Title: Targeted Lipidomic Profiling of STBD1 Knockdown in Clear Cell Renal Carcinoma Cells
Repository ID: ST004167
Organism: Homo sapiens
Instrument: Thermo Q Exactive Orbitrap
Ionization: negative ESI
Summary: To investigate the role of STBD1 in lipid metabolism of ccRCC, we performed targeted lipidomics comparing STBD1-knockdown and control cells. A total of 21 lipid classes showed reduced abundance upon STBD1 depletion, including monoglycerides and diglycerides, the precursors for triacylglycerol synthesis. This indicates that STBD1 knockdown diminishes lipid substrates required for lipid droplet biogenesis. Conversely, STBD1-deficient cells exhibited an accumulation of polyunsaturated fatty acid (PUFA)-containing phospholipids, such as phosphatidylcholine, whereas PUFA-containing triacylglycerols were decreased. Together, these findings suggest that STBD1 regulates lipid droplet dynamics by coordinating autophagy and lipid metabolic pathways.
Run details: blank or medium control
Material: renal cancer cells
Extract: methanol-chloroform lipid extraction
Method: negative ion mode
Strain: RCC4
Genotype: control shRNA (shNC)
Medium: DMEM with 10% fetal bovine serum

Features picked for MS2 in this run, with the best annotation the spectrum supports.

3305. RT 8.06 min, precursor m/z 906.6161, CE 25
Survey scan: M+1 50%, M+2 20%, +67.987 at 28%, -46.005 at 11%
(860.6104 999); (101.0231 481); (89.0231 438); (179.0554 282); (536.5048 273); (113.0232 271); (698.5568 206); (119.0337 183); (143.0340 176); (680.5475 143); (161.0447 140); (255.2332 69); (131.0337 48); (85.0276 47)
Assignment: Composition C47H88NO15-; not identified further. (p = 0.97).
Assigned peaks: m/z 143.0340 C6H7O4-; m/z 161.0447 C6H9O5-; m/z 179.0554 C6H11O6-; m/z 255.2332 C16H31O2-; m/z 536.5048 C34H66NO3-; m/z 680.5475 C40H74NO7-; m/z 698.5568 C40H76NO8-; m/z 860.6104 C46H86NO13- loss of CH2O2

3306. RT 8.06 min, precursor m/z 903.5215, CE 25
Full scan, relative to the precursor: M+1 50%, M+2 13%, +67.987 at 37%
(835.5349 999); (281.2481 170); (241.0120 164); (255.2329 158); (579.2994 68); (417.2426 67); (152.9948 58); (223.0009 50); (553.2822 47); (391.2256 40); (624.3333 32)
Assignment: Lipid PI 34:1 (C43H81O13P, [M-H+HCOONa]-); chains and positions are not fixed. Another ion of the same compound would help confirm this. (p = 0.91).
Assigned peaks: m/z 255.2329 C16H31O2-; m/z 281.2481 C18H33O2-; m/z 417.2426 C28H33O3-; m/z 835.5349 C43H80O13P- loss of CHNaO2

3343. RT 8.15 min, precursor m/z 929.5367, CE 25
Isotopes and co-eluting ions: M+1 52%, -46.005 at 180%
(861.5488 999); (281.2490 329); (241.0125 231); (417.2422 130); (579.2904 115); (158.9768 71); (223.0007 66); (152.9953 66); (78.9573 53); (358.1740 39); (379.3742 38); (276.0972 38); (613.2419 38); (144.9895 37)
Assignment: Composition C46H83NaO15P-; not identified further. Likely class: Glycerophospholipids. Another ion of the same compound would help confirm this. (p = 0.97).
Assigned peaks: m/z 281.2490 C18H33O2-; m/z 579.2904 C25H49NaO11P-
